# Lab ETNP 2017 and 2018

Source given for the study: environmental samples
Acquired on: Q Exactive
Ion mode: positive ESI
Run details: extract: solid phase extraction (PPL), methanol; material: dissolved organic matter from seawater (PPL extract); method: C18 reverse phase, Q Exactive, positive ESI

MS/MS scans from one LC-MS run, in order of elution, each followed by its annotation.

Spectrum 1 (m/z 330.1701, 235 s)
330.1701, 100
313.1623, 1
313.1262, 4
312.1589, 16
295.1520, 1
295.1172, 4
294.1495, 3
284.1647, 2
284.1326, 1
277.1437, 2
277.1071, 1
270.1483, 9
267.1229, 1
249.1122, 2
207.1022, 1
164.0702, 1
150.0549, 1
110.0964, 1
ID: Ion formula probably C19H24NO4+.
Annotated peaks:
110.0964 C7H12N+
150.0549 C8H8NO2+ (loss of C11H16O2)
164.0702 C9H10NO2+ (loss of C10H14O2)
207.1022 C12H15O3+ (loss of C7H9NO)
249.1122 C14H17O4+ (loss of C5H7N)
270.1483 C17H20NO2+ (loss of C2H4O2)
277.1437 C16H21O4+ (loss of C3H3N)
284.1647 C18H22NO2+ (loss of CH2O2)
294.1495 C19H20NO2+ (loss of 2 H2O)
312.1589 C19H22NO3+ (loss of H2O)
330.1701 C19H24NO4+ (precursor)

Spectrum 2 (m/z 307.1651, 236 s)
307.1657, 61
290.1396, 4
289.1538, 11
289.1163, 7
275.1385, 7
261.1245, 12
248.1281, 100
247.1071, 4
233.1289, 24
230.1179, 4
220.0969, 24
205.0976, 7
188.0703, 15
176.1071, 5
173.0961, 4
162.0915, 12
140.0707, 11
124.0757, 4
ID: The ion is C16H23N2O4+.
Annotated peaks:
124.0757 C7H10NO+ (loss of C9H13NO3)
140.0707 C7H10NO2+ (loss of C9H13NO2)
162.0915 C10H12NO+ (loss of C6H11NO3)
176.1071 C11H14NO+ (loss of C5H9NO3)
188.0703 C11H10NO2+ (loss of C5H13NO2)
205.0976 C11H13N2O2+ (loss of C5H10O2)
220.0969 C12H14NO3+ (loss of C4H9NO)
233.1289 C13H17N2O2+ (loss of C3H6O2)
248.1281 C14H18NO3+ (loss of C2H5NO)
261.1245 C14H17N2O3+ (loss of C2H6O)
275.1385 C15H19N2O3+ (loss of CH4O)
289.1538 C16H21N2O3+ (loss of H2O)
290.1396 C16H20NO4+ (loss of NH3)
307.1657 C16H23N2O4+ (precursor)

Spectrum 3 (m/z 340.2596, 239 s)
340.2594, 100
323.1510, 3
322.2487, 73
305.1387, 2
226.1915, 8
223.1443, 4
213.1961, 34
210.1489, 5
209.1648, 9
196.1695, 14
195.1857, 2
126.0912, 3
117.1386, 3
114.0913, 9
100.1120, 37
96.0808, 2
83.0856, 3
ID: C18H34N3O3+; most likely C18H33N3O3 as [M+H]+. No structure assigned.
Structure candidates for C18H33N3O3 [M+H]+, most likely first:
O=C1CCCCCNC(=O)CCCCC(=O)NCCCCCCN1 (in silico) 0.17
O=C1CCCCCNC(=O)CCCCCNC(=O)CCCCCN1 0.12
none of these 0.71
Annotated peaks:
100.1120 C6H14N+
114.0913 C6H12NO+
196.1695 C12H22NO+ (loss of C6H12N2O2)
209.1648 C12H21N2O+ (loss of C6H13NO2)
210.1489 C12H20NO2+ (loss of C6H14N2O)
213.1961 C12H25N2O+ (loss of C6H9NO2)
223.1443 C12H19N2O2+ (loss of C6H15NO)
226.1915 C12H24N3O+ (loss of C6H10O2)
322.2487 C18H32N3O2+ (loss of H2O)
340.2594 C18H34N3O3+ (precursor)

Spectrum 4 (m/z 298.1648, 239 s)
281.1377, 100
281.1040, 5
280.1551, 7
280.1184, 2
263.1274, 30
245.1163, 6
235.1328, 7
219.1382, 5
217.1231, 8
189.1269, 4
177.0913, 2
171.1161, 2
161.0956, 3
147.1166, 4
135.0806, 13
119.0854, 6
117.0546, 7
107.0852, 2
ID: The ion is C15H24NO5+.
Annotated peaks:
117.0546 C5H9O3+ (loss of C10H15NO2)
119.0854 C9H11+ (loss of C6H13NO5)
135.0806 C9H11O+ (loss of C6H13NO4)
147.1166 C11H15+ (loss of C4H9NO5)
189.1269 C13H17O+ (loss of C2H7NO4)
217.1231 C14H17O2+ (loss of CH7NO3)
219.1382 C14H19O2+ (loss of CH5NO3)
235.1328 C14H19O3+ (loss of CH5NO2)
245.1163 C15H17O3+ (loss of 2 H2O + NH3)
263.1274 C15H19O4+ (loss of H2O + NH3)
280.1551 C15H22NO4+ (loss of H2O)
281.1377 C15H21O5+ (loss of NH3)

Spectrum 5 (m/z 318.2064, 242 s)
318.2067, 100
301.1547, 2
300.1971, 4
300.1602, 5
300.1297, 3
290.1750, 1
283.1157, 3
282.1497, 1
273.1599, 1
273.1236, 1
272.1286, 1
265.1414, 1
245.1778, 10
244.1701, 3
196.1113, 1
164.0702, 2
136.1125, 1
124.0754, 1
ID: The ion is C19H28NO3+.
Annotated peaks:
124.0754 C7H10NO+ (loss of C12H18O2)
136.1125 C9H14N+ (loss of C10H14O3)
164.0702 C9H10NO2+ (loss of C10H18O)
244.1701 C16H22NO+ (loss of C3H6O2)
245.1778 C16H23NO+•
290.1750 C17H24NO3+ (loss of C2H4)
300.1971 C19H26NO2+ (loss of H2O)
318.2067 C19H28NO3+ (precursor)

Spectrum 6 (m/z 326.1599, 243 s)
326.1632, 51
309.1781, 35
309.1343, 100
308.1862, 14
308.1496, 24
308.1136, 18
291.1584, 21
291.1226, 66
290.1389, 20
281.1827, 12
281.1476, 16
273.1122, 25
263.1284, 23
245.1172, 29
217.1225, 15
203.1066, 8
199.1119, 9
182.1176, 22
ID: The ion is C16H24NO6+.
Annotated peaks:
182.1176 C10H16NO2+ (loss of C6H8O4)
199.1119 C14H15O+ (loss of C2H9NO5)
203.1066 C13H15O2+ (loss of C3H9NO4)
217.1225 C14H17O2+ (loss of C2H7NO4)
245.1172 C15H17O3+ (loss of CH7NO3)
263.1284 C15H19O4+ (loss of CH5NO2)
273.1122 C16H17O4+ (loss of 2 H2O + NH3)
290.1389 C16H20NO4+ (loss of 2 H2O)
291.1226 C16H19O5+ (loss of H2O + NH3)
308.1496 C16H22NO5+ (loss of H2O)
309.1343 C16H21O6+ (loss of NH3)
326.1632 C16H24NO6+ (precursor)

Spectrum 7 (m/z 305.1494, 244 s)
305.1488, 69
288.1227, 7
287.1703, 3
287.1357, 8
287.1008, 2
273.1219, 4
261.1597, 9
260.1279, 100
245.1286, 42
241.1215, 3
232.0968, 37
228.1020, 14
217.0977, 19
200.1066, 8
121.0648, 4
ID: The ion is C16H21N2O4+.
Annotated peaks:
121.0648 C8H9O+ (loss of C8H12N2O3)
200.1066 C13H14NO+ (loss of C3H7NO3)
217.0977 C12H13N2O2+ (loss of C4H8O2)
228.1020 C14H14NO2+ (loss of C2H7NO2)
232.0968 C13H14NO3+ (loss of C3H7NO)
245.1286 C14H17N2O2+ (loss of C2H4O2)
260.1279 C15H18NO3+ (loss of CH3NO)
261.1597 C15H21N2O2+ (loss of CO2)
288.1227 C16H18NO4+ (loss of NH3)
305.1488 C16H21N2O4+ (precursor)

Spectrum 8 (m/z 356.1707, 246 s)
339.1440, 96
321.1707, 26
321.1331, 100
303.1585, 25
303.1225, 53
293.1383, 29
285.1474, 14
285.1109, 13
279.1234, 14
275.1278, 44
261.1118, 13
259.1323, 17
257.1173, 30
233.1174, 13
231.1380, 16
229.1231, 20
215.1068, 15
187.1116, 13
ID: C17H26NO7+; most likely C17H22O7 as [M+NH4]+. No structure assigned.
Annotated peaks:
187.1116 C13H15O+ (loss of C4H11NO6)
215.1068 C14H15O2+ (loss of C3H11NO5)
229.1231 C15H17O2+ (loss of C2H9NO5)
231.1380 C15H19O2+ (loss of C2H7NO5)
233.1174 C14H17O3+ (loss of C3H9NO4)
257.1173 C16H17O3+ (loss of CH9NO4)
259.1323 C16H19O3+ (loss of CH7NO4)
261.1118 C15H17O4+ (loss of C2H9NO3)
275.1278 C16H19O4+ (loss of CH7NO3)
279.1234 C15H19O5+ (loss of C2H7NO2)
285.1109 C17H17O4+ (loss of H9NO3)
293.1383 C16H21O5+ (loss of CH5NO2)
303.1225 C17H19O5+ (loss of 2 H2O + NH3)
321.1331 C17H21O6+ (loss of H2O + NH3)
339.1440 C17H23O7+ (loss of NH3)

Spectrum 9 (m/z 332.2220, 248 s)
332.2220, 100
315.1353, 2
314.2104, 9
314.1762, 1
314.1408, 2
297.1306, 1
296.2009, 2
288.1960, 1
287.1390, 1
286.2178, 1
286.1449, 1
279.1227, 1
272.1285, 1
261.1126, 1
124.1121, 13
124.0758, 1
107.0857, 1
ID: The ion is C20H30NO3+.
Annotated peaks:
107.0857 C8H11+
124.0758 C7H10NO+
124.1121 C8H14N+
286.2178 C19H28NO+ (loss of CH2O2)
288.1960 C18H26NO2+ (loss of C2H4O)
296.2009 C20H26NO+ (loss of 2 H2O)
314.2104 C20H28NO2+ (loss of H2O)
332.2220 C20H30NO3+ (precursor)

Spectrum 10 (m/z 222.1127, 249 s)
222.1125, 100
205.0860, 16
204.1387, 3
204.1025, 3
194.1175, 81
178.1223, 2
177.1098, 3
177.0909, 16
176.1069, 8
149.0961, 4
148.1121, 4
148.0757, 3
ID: The ion is C12H16NO3+.
Annotated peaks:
148.1121 C10H14N+ (loss of C2H2O3)
149.0961 C10H13O+ (loss of C2H3NO2)
176.1069 C11H14NO+ (loss of CH2O2)
177.0909 C11H13O2+ (loss of CH3NO)
194.1175 C11H16NO2+ (loss of CO)
205.0860 C12H13O3+ (loss of NH3)
222.1125 C12H16NO3+ (precursor)

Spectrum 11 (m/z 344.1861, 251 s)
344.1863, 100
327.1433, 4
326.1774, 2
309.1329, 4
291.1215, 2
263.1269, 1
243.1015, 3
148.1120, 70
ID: Ion formula probably C20H26NO4+.
Annotated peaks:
148.1120 C10H14N+ (loss of C10H12O4)
344.1863 C20H26NO4+ (precursor)

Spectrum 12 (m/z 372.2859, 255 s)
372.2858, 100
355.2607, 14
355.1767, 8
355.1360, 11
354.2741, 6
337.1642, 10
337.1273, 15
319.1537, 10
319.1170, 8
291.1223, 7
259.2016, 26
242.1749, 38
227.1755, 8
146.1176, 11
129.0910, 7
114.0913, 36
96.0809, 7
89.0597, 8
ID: C19H38N3O4+; most likely C19H37N3O4 as [M+H]+. No structure assigned.
Annotated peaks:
96.0809 C6H10N+
114.0913 C6H12NO+
129.0910 C7H13O2+
146.1176 C7H16NO2+
227.1755 C12H23N2O2+ (loss of C7H15NO2)
242.1749 C13H24NO3+ (loss of C6H14N2O)
259.2016 C13H27N2O3+ (loss of C6H11NO)
354.2741 C19H36N3O3+ (loss of H2O)
355.2607 C19H35N2O4+ (loss of NH3)
372.2858 C19H38N3O4+ (precursor)

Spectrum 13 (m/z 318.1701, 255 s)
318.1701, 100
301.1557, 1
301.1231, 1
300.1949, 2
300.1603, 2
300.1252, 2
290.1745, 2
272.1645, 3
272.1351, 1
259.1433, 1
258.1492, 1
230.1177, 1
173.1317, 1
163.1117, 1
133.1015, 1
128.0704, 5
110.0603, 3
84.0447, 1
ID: The ion is C18H24NO4+.
Annotated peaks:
84.0447 C4H6NO+
110.0603 C6H8NO+
128.0704 C6H10NO2+ (loss of C12H14O2)
133.1015 C10H13+ (loss of C8H11NO4)
163.1117 C11H15O+ (loss of C7H9NO3)
173.1317 C13H17+ (loss of C5H7NO4)
230.1177 C14H16NO2+ (loss of C4H8O2)
258.1492 C16H20NO2+ (loss of C2H4O2)
272.1645 C17H22NO2+ (loss of CH2O2)
290.1745 C17H24NO3+ (loss of CO)
300.1603 C18H22NO3+ (loss of H2O)
318.1701 C18H24NO4+ (precursor)

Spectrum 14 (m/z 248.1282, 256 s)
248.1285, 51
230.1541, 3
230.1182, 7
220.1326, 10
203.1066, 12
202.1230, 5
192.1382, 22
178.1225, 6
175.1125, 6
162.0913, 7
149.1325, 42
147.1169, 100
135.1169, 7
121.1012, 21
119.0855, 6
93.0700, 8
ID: The ion is C14H18NO3+.
Annotated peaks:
93.0700 C7H9+ (loss of C7H9NO3)
119.0855 C9H11+ (loss of C5H7NO3)
121.1012 C9H13+ (loss of C5H5NO3)
135.1169 C10H15+ (loss of C4H3NO3)
147.1169 C11H15+ (loss of C3H3NO3)
149.1325 C11H17+ (loss of C3HNO3)
162.0913 C10H12NO+ (loss of C4H6O2)
175.1125 C12H15O+ (loss of C2H3NO2)
178.1225 C11H16NO+ (loss of C3H2O2)
192.1382 C12H18NO+ (loss of C2O2)
202.1230 C13H16NO+ (loss of CH2O2)
203.1066 C13H15O2+ (loss of CH3NO)
220.1326 C13H18NO2+ (loss of CO)
230.1182 C14H16NO2+ (loss of H2O)
248.1285 C14H18NO3+ (precursor)

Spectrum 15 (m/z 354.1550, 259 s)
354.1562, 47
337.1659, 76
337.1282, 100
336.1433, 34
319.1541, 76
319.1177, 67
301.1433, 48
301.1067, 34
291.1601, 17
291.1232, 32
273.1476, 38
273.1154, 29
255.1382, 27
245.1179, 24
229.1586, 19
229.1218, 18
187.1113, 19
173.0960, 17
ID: The ion is C17H24NO7+.
Annotated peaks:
173.0960 C12H13O+ (loss of C5H11NO6)
187.1113 C13H15O+ (loss of C4H9NO6)
229.1218 C15H17O2+ (loss of C2H7NO5)
229.1586 C16H21O+ (loss of CH3NO6)
245.1179 C15H17O3+ (loss of C2H7NO4)
291.1232 C16H19O5+ (loss of CH5NO2)
301.1067 C17H17O5+ (loss of 2 H2O + NH3)
319.1177 C17H19O6+ (loss of H2O + NH3)
336.1433 C17H22NO6+ (loss of H2O)
337.1282 C17H21O7+ (loss of NH3)
354.1562 C17H24NO7+ (precursor)

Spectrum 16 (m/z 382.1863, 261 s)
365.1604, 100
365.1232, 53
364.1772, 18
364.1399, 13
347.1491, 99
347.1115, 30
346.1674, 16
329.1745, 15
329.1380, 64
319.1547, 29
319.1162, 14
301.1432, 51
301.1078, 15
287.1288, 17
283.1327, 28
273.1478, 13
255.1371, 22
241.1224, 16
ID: Not annotated.

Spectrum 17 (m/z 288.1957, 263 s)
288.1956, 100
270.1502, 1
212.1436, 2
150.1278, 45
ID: The ion is C18H26NO2+.
Annotated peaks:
150.1278 C10H16N+ (loss of C8H10O2)
212.1436 C15H18N+ (loss of C3H8O2)
288.1956 C18H26NO2+ (precursor)

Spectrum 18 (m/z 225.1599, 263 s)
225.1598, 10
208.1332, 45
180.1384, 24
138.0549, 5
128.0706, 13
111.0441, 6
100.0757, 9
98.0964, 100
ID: The ion is C12H21N2O2+.
Annotated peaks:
98.0964 C6H12N+ (loss of C6H9NO2)
100.0757 C5H10NO+ (loss of C7H11NO)
111.0441 C6H7O2+ (loss of C6H14N2)
128.0706 C6H10NO2+ (loss of C6H11N)
138.0549 C7H8NO2+ (loss of C5H13N)
180.1384 C11H18NO+ (loss of CH3NO)
208.1332 C12H18NO2+ (loss of NH3)
225.1598 C12H21N2O2+ (precursor)

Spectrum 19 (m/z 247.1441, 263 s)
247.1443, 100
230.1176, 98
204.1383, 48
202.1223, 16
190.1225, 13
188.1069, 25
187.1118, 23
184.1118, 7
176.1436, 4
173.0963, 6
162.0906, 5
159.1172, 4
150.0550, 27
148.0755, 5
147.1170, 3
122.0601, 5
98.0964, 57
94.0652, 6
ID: The ion is C14H19N2O2+.
Annotated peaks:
94.0652 C6H8N+ (loss of C8H11NO2)
98.0964 C6H12N+ (loss of C8H7NO2)
122.0601 C7H8NO+ (loss of C7H11NO)
148.0755 C9H10NO+ (loss of C5H9NO)
150.0550 C8H8NO2+ (loss of C6H11N)
162.0906 C10H12NO+ (loss of C4H7NO)
173.0963 C12H13O+ (loss of C2H6N2O)
184.1118 C13H14N+ (loss of CH5NO2)
187.1118 C13H15O+ (loss of CH4N2O)
188.1069 C12H14NO+ (loss of C2H5NO)
190.1225 C12H16NO+ (loss of C2H3NO)
202.1223 C13H16NO+ (loss of CH3NO)
204.1383 C13H18NO+ (loss of HNCO)
230.1176 C14H16NO2+ (loss of NH3)
247.1443 C14H19N2O2+ (precursor)

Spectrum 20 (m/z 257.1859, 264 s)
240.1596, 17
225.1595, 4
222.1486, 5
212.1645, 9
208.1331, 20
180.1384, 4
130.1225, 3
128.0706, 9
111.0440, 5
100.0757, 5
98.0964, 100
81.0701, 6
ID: C13H25N2O3+; most likely C13H24N2O3 as [M+H]+. No structure assigned.
Annotated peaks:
81.0701 C6H9+ (loss of C7H16N2O3)
98.0964 C6H12N+ (loss of C7H13NO3)
100.0757 C5H10NO+ (loss of C8H15NO2)
111.0440 C6H7O2+ (loss of C7H18N2O)
128.0706 C6H10NO2+ (loss of C7H15NO)
180.1384 C11H18NO+ (loss of C2H7NO2)
208.1331 C12H18NO2+ (loss of CH7NO)
212.1645 C12H22NO2+ (loss of CH3NO)
222.1486 C13H20NO2+ (loss of H2O + NH3)
225.1595 C12H21N2O2+ (loss of CH4O)
240.1596 C13H22NO3+ (loss of NH3)

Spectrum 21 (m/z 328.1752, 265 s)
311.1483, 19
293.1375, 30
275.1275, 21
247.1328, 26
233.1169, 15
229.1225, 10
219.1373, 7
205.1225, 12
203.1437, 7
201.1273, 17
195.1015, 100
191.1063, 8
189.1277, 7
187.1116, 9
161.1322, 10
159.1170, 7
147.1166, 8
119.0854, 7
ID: C16H26NO6+; most likely C16H22O6 as [M+NH4]+. No structure assigned.
Annotated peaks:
119.0854 C9H11+
147.1166 C11H15+ (loss of C5H11NO6)
159.1170 C12H15+ (loss of C4H11NO6)
161.1322 C12H17+ (loss of C4H9NO6)
187.1116 C13H15O+ (loss of C3H11NO5)
189.1277 C13H17O+ (loss of C3H9NO5)
191.1063 C12H15O2+ (loss of C4H11NO4)
195.1015 C11H15O3+ (loss of C5H11NO3)
201.1273 C14H17O+ (loss of C2H9NO5)
203.1437 C14H19O+ (loss of C2H7NO5)
205.1225 C13H17O2+ (loss of C3H9NO4)
219.1373 C14H19O2+ (loss of C2H7NO4)
229.1225 C15H17O2+ (loss of CH9NO4)
233.1169 C14H17O3+ (loss of C2H9NO3)
247.1328 C15H19O3+ (loss of CH7NO3)
275.1275 C16H19O4+ (loss of 2 H2O + NH3)
293.1375 C16H21O5+ (loss of H2O + NH3)
311.1483 C16H23O6+ (loss of NH3)

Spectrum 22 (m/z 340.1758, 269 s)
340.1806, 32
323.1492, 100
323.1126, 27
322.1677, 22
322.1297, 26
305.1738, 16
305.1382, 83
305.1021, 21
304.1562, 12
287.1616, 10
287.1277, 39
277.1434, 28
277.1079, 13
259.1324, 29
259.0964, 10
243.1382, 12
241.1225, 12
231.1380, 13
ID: The ion is C17H26NO6+.
Annotated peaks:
231.1380 C15H19O2+ (loss of C2H7NO4)
241.1225 C16H17O2+ (loss of CH9NO4)
243.1382 C16H19O2+ (loss of CH7NO4)
259.0964 C15H15O4+ (loss of C2H11NO2)
259.1324 C16H19O3+ (loss of CH7NO3)
277.1079 C15H17O5+ (loss of C2H9NO)
277.1434 C16H21O4+ (loss of CH5NO2)
287.1277 C17H19O4+ (loss of 2 H2O + NH3)
305.1382 C17H21O5+ (loss of H2O + NH3)
323.1492 C17H23O6+ (loss of NH3)

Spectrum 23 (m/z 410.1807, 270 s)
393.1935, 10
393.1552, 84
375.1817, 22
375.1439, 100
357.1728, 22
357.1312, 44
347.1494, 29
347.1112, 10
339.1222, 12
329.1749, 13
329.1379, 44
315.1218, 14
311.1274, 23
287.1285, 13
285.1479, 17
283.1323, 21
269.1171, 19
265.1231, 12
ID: C20H28NO8+; most likely C20H24O8 as [M+NH4]+. No structure assigned.
Annotated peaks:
265.1231 C18H17O2+ (loss of C2H11NO6)
269.1171 C17H17O3+ (loss of C3H11NO5)
283.1323 C18H19O3+ (loss of C2H9NO5)
285.1479 C18H21O3+ (loss of C2H7NO5)
287.1285 C17H19O4+ (loss of C3H9NO4)
311.1274 C19H19O4+ (loss of CH9NO4)
315.1218 C18H19O5+ (loss of C2H9NO3)
329.1379 C19H21O5+ (loss of CH7NO3)
339.1222 C20H19O5+ (loss of H9NO3)
347.1112 C18H19O7+ (loss of C2H9NO)
347.1494 C19H23O6+ (loss of CH5NO2)
375.1439 C20H23O7+ (loss of H2O + NH3)
393.1552 C20H25O8+ (loss of NH3)

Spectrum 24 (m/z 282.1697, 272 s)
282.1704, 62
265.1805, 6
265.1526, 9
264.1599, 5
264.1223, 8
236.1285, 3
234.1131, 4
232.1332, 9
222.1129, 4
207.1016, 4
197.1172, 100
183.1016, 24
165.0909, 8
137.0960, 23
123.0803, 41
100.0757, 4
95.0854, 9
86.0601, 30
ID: The ion is C15H24NO4+.
Annotated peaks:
86.0601 C4H8NO+ (loss of C11H16O3)
95.0854 C7H11+ (loss of C8H13NO4)
123.0803 C8H11O+ (loss of C7H13NO3)
137.0960 C9H13O+ (loss of C6H11NO3)
165.0909 C10H13O2+ (loss of C5H11NO2)
183.1016 C10H15O3+ (loss of C5H9NO)
197.1172 C11H17O3+ (loss of C4H7NO)
207.1016 C12H15O3+ (loss of C3H9NO)
222.1129 C12H16NO3+ (loss of C3H8O)
232.1332 C14H18NO2+ (loss of CH6O2)
264.1599 C15H22NO3+ (loss of H2O)
282.1704 C15H24NO4+ (precursor)

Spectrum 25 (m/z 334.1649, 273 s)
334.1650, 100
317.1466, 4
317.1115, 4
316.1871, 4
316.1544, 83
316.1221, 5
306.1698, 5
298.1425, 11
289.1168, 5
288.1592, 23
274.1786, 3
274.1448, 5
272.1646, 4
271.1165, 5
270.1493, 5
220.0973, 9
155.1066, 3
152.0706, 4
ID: The ion is C18H24NO5+.
Annotated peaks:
152.0706 C8H10NO2+ (loss of C10H14O3)
220.0973 C12H14NO3+ (loss of C6H10O2)
270.1493 C17H20NO2+ (loss of CH2O2 + H2O)
272.1646 C17H22NO2+ (loss of CH2O3)
274.1448 C16H20NO3+ (loss of C2H4O2)
288.1592 C17H22NO3+ (loss of CH2O2)
298.1425 C18H20NO3+ (loss of 2 H2O)
306.1698 C17H24NO4+ (loss of CO)
316.1544 C18H22NO4+ (loss of H2O)
334.1650 C18H24NO5+ (precursor)

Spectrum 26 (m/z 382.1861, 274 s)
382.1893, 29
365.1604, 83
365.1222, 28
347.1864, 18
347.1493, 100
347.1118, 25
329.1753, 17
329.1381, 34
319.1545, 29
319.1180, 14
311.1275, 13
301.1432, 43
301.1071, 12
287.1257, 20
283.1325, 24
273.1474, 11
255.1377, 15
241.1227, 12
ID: C19H28NO7+; most likely C19H24O7 as [M+NH4]+. No structure assigned.
Annotated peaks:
241.1227 C16H17O2+ (loss of C3H11NO5)
255.1377 C17H19O2+ (loss of C2H9NO5)
273.1474 C17H21O3+ (loss of C2H7NO4)
283.1325 C18H19O3+ (loss of CH9NO4)
301.1071 C17H17O5+ (loss of C2H11NO2)
301.1432 C18H21O4+ (loss of CH7NO3)
311.1275 C19H19O4+ (loss of H9NO3)
319.1180 C17H19O6+ (loss of C2H9NO)
319.1545 C18H23O5+ (loss of CH5NO2)
329.1381 C19H21O5+ (loss of 2 H2O + NH3)
347.1493 C19H23O6+ (loss of H2O + NH3)
365.1604 C19H25O7+ (loss of NH3)
382.1893 C19H28NO7+ (precursor)

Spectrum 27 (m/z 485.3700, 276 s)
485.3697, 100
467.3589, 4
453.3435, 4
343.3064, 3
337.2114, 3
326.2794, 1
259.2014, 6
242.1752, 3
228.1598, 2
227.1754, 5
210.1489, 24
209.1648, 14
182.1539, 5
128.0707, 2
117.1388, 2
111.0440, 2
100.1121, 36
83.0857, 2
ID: C25H49N4O5+; most likely C25H48N4O5 as [M+H]+. No structure assigned.
Annotated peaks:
83.0857 C6H11+
100.1121 C6H14N+
111.0440 C6H7O2+
117.1388 C6H17N2+
128.0707 C6H10NO2+
182.1539 C11H20NO+
209.1648 C12H21N2O+
210.1489 C12H20NO2+
227.1754 C12H23N2O2+
228.1598 C12H22NO3+
242.1752 C13H24NO3+
259.2014 C13H27N2O3+
343.3064 C18H39N4O2+ (loss of C7H10O3)
453.3435 C24H45N4O4+ (loss of CH4O)
467.3589 C25H47N4O4+ (loss of H2O)
485.3697 C25H49N4O5+ (precursor)

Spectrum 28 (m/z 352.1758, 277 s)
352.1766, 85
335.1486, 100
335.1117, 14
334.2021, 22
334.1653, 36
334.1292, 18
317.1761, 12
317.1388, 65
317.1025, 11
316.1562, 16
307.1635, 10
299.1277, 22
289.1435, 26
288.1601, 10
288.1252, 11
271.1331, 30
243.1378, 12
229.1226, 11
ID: The ion is C18H26NO6+.
Annotated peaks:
229.1226 C15H17O2+ (loss of C3H9NO4)
243.1378 C16H19O2+ (loss of C2H7NO4)
271.1331 C17H19O3+ (loss of CH7NO3)
288.1601 C17H22NO3+ (loss of CH2O2 + H2O)
289.1435 C17H21O4+ (loss of CH5NO2)
299.1277 C18H19O4+ (loss of 2 H2O + NH3)
317.1388 C18H21O5+ (loss of H2O + NH3)
334.1653 C18H24NO5+ (loss of H2O)
335.1486 C18H23O6+ (loss of NH3)
352.1766 C18H26NO6+ (precursor)

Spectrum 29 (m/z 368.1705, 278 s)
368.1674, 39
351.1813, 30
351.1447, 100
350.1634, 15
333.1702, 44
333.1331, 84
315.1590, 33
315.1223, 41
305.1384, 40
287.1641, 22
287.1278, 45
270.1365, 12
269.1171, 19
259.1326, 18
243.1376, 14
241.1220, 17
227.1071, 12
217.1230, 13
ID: C18H26NO7+; most likely C18H22O7 as [M+NH4]+. No structure assigned.
Annotated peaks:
217.1230 C14H17O2+ (loss of C4H9NO5)
227.1071 C15H15O2+ (loss of C3H11NO5)
241.1220 C16H17O2+ (loss of C2H9NO5)
243.1376 C16H19O2+ (loss of C2H7NO5)
259.1326 C16H19O3+ (loss of C2H7NO4)
269.1171 C17H17O3+ (loss of CH9NO4)
287.1278 C17H19O4+ (loss of CH7NO3)
305.1384 C17H21O5+ (loss of CH5NO2)
315.1223 C18H19O5+ (loss of 2 H2O + NH3)
333.1331 C18H21O6+ (loss of H2O + NH3)
351.1447 C18H23O7+ (loss of NH3)
368.1674 C18H26NO7+ (precursor)
